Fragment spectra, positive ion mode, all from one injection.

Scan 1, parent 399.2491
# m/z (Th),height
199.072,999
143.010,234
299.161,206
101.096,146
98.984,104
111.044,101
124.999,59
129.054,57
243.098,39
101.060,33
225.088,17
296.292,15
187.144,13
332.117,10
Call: Level 3: C18H39O7P | [M+H]+ | Tri(butoxyethyl)phosphate or isomer | CCCCOCCOP(=O)(OCCOCCCC)OCCOCCCC. Eluted at 5.6 min.
Assigned peaks: 299.161 = C12H28O6P+ | 243.098 = C8H20O6P+ | 225.088 = C8H18O5P+ | 199.072 = C6H16O5P+ | 143.010 = C2H8O5P+ | 124.999 = C2H6O4P+

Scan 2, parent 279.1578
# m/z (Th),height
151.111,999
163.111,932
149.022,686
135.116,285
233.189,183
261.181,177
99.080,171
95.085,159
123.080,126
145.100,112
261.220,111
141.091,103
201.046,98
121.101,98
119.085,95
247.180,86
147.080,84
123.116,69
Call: Ion C16H23O4+, likely [M+H]+ of C16H22O4; structure open. Confidence 0.94. Eluted at 5.3 min.
Assigned peaks: 163.111 = C11H15O+ | 151.111 = C10H15O+ | 149.022 = C8H5O3+ | 147.080 = C10H11O+ | 145.100 = C11H13+ | 141.091 = C8H13O2+ | 135.116 = C10H15+ | 123.116 = C9H15+ | 123.080 = C8H11O+ | 121.101 = C9H13+ | 119.085 = C9H11+ | 99.080 = C6H11O+ | 95.085 = C7H11+

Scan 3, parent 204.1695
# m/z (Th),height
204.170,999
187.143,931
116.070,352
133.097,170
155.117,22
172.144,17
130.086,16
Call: The ion is C9H22N3O2+. Confidence 0.99. Eluted at 7.1 min.
Assigned peaks: 204.170 = precursor | 187.143 = C9H19N2O2+ | 133.097 = C5H13N2O2+ | 116.070 = C5H10NO2+
Candidates for C9H21N3O2 [M+H]+, with the chance of each: methyl N-[3-(4-aminobutylamino)propyl]carbamate, COC(=O)NCCCNCCCCN: 0.10 | NCCCNCCCCNC(=O)CO (in silico): 0.03 | methyl N-[4-(3-aminopropylamino)butyl]carbamate, COC(=O)NCCCCNCCCN (in silico): 0.03 | other: 0.84

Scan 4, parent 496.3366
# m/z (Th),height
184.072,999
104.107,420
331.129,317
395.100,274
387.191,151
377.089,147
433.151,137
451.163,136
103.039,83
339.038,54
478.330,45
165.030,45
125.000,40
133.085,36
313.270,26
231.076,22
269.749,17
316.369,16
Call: LPC 16:0, C24H50NO7P, [M+H]+; lysophosphatidylcholine by its class-specific fragments. Eluted at 2.7 min.
Assigned peaks: 184.072 = C5H15NO4P+ | 165.030 = C5H10O4P+ | 104.107 = C5H14NO+ | 103.039 = C4H7O3+

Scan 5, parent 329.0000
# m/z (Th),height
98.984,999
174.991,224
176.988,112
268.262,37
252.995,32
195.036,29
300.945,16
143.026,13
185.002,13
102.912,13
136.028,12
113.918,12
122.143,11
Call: Ion C10H14KN2O4S2+, likely [M+K]+ of C10H14N2O4S2; structure open. Confidence 1.00. Eluted at 2.0 min.
Assigned peaks: 176.988 = C6H6KN2S+ | 98.984 = C2H4KO2+

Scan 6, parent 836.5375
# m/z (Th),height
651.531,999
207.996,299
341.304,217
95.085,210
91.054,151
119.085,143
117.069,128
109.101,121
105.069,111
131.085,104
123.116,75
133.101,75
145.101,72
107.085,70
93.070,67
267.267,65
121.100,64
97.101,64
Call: Lipid: PS 40:6 (C46H78NO10P, [M+H]+). Eluted at 10.1 min.
Assigned peaks: 341.304 = C21H41O3+ | 267.267 = C18H35O+ | 145.101 = C11H13+ | 133.101 = C10H13+ | 131.085 = C10H11+ | 123.116 = C9H15+ | 121.100 = C9H13+ | 119.085 = C9H11+ | 117.069 = C9H9+ | 109.101 = C8H13+ | 107.085 = C8H11+ | 105.069 = C8H9+ | 97.101 = C7H13+ | 95.085 = C7H11+ | 93.070 = C7H9+ | 91.054 = C7H7+

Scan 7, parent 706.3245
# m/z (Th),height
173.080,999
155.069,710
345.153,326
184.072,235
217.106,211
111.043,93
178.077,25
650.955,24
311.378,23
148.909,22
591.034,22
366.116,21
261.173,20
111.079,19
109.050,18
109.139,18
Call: Ion C32H52NO16+, likely [M+NH4]+ of C32H48O16; structure open. Confidence 0.95. Eluted at 6.0 min.
Assigned peaks: 345.153 = C16H25O8+ | 217.106 = C10H17O5+ | 184.072 = C9H12O4+• | 173.080 = C8H13O4+ | 155.069 = C8H11O3+ | 111.043 = C6H7O2+
Candidates for C32H48O16 [M+NH4]+, with the chance of each: O=C1CCCCC(=O)OCCOC(=O)CCCCC(=O)OCCOC(=O)CCCCC(=O)OCCOC(=O)CCCCC(=O)OCCO1 (in silico): 0.16 | CC1CC(=O)OC(C)CC(=O)OC(C)CC(=O)OC(C)CC(=O)OC(C)CC(=O)OC(C)CC(=O)OC(C)CC(=O)OC(C)CC(=O)O1: 0.03 | other: 0.81

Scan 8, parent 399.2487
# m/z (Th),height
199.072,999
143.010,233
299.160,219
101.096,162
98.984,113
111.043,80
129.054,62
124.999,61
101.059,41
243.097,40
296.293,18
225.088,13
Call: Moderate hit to Tri(butoxyethyl)phosphate, CCCCOCCOP(=O)(OCCOCCCC)OCCOCCCC; C18H39O7P as [M+H]+. The formula is firmer than the structure. Eluted at 6.6 min.
Assigned peaks: 299.160 = C12H28O6P+ | 225.088 = C8H18O5P+ | 199.072 = C6H16O5P+ | 143.010 = C2H8O5P+ | 124.999 = C2H6O4P+ | 101.096 = C6H13O+ | 98.984 = H4O4P+

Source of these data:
Source: Mus musculus
MS platform: LTQ Orbitrap Velos
Study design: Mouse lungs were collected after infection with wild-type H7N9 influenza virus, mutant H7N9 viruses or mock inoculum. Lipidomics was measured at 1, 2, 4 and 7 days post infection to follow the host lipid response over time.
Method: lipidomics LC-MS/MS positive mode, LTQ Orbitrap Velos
Time: 2 days
Material: lung
Title: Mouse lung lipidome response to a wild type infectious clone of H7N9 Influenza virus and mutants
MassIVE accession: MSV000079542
